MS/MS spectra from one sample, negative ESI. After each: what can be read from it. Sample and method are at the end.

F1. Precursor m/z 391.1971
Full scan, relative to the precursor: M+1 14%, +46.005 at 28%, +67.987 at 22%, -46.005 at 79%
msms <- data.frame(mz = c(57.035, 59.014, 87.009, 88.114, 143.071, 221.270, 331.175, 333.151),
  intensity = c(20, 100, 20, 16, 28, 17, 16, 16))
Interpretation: Composition C18H31O9-; not identified further. RT 899 s. Energy setting: 30.
Peak assignments: m/z 143.071 C7H11O3- | m/z 87.009 C3H3O3- | m/z 59.014 C2H3O2- | m/z 57.035 C3H5O-

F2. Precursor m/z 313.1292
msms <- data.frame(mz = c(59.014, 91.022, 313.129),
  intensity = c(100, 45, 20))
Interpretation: Composition C15H21O7-; not identified further. Another ion of the same compound would help confirm this. RT 899 s. Energy setting: 30.
Peak assignments: m/z 313.129 C15H21O7- precursor | m/z 59.014 C2H3O2-

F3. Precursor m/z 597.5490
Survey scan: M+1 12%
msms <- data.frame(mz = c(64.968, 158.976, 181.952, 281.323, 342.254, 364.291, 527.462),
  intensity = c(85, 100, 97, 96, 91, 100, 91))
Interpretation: Not annotated. RT 899 s. Energy setting: 30.

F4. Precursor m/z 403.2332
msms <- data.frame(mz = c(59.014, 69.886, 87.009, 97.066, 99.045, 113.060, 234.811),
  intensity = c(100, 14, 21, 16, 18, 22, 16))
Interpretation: Composition C20H35O8-; not identified further. RT 899 s. Energy setting: 30.
Peak assignments: m/z 113.060 C6H9O2- | m/z 99.045 C5H7O2- | m/z 97.066 C6H9O- | m/z 87.009 C3H3O3- | m/z 59.014 C2H3O2-

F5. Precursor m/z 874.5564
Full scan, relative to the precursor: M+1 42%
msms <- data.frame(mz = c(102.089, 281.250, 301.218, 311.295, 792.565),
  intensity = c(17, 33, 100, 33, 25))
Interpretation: Unassigned. RT 899 s. Energy setting: 30.

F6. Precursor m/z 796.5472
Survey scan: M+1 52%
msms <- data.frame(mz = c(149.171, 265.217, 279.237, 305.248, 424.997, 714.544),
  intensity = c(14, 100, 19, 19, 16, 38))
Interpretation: Not annotated. RT 899 s. Energy setting: 30.

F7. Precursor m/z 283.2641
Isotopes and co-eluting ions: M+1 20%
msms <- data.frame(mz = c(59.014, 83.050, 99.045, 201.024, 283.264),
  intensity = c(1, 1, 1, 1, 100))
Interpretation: Composition C18H35O2-; not identified further. Possibly formed in the source. RT 900 s. Energy setting: 30.
Peak assignments: m/z 283.264 C18H35O2- precursor | m/z 99.045 C5H7O2- | m/z 83.050 C5H7O- | m/z 59.014 C2H3O2-

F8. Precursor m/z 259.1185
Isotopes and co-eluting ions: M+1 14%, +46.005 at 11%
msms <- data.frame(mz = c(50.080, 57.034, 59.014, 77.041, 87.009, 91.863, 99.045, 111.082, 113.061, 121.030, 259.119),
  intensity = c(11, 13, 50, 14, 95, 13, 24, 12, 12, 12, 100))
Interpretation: Composition C12H19O6-; not identified further. RT 900 s. Energy setting: 30.
Peak assignments: m/z 259.119 C12H19O6- precursor | m/z 121.030 C7H5O2- | m/z 113.061 C6H9O2- | m/z 111.082 C7H11O- | m/z 99.045 C5H7O2- | m/z 87.009 C3H3O3- | m/z 59.014 C2H3O2- | m/z 57.034 C3H5O-

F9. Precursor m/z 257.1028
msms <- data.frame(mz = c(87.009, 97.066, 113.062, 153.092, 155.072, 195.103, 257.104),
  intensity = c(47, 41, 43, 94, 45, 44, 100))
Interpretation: Composition C12H17O6-; not identified further. RT 900 s. Energy setting: 30.
Peak assignments: m/z 257.104 C12H17O6- precursor | m/z 195.103 C11H15O3- | m/z 155.072 C8H11O3- | m/z 153.092 C9H13O2- | m/z 113.062 C6H9O2- | m/z 97.066 C6H9O- | m/z 87.009 C3H3O3-

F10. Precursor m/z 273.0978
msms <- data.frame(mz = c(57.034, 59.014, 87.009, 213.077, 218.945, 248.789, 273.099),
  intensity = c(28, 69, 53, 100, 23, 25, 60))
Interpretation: Composition C12H17O7-; not identified further. RT 900 s. Energy setting: 30.
Peak assignments: m/z 273.099 C12H17O7- precursor | m/z 213.077 C10H13O5- | m/z 87.009 C3H3O3- | m/z 59.014 C2H3O2- | m/z 57.034 C3H5O-

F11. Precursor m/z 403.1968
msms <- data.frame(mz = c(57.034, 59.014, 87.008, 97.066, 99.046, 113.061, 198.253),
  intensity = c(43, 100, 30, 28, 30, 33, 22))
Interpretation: Composition C19H31O9-; not identified further. RT 900 s. Energy setting: 30.
Peak assignments: m/z 113.061 C6H9O2- | m/z 99.046 C5H7O2- | m/z 97.066 C6H9O- | m/z 87.008 C3H3O3- | m/z 59.014 C2H3O2- | m/z 57.034 C3H5O-

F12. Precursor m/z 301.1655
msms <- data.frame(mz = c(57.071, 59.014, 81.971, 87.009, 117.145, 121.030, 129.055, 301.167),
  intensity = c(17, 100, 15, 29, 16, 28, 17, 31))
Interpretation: Composition C15H25O6-; not identified further. RT 900 s. Energy setting: 30.
Peak assignments: m/z 301.167 C15H25O6- precursor | m/z 121.030 C7H5O2- | m/z 87.009 C3H3O3- | m/z 59.014 C2H3O2- | m/z 57.071 C4H9-

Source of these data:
Source: Caenorhabditis elegans
Instrument: Thermo Orbitrap ID-X Tribrid
Material: whole worms (day 1 adults)
Medium: NGM plates with OP50, 51 mM NaCl
Time: day 1 adult
Method: negative mode lipidomics, C18
Genotype: osm-8(dr170) mutant
Sample: sample source: C.Elegans tissue
Data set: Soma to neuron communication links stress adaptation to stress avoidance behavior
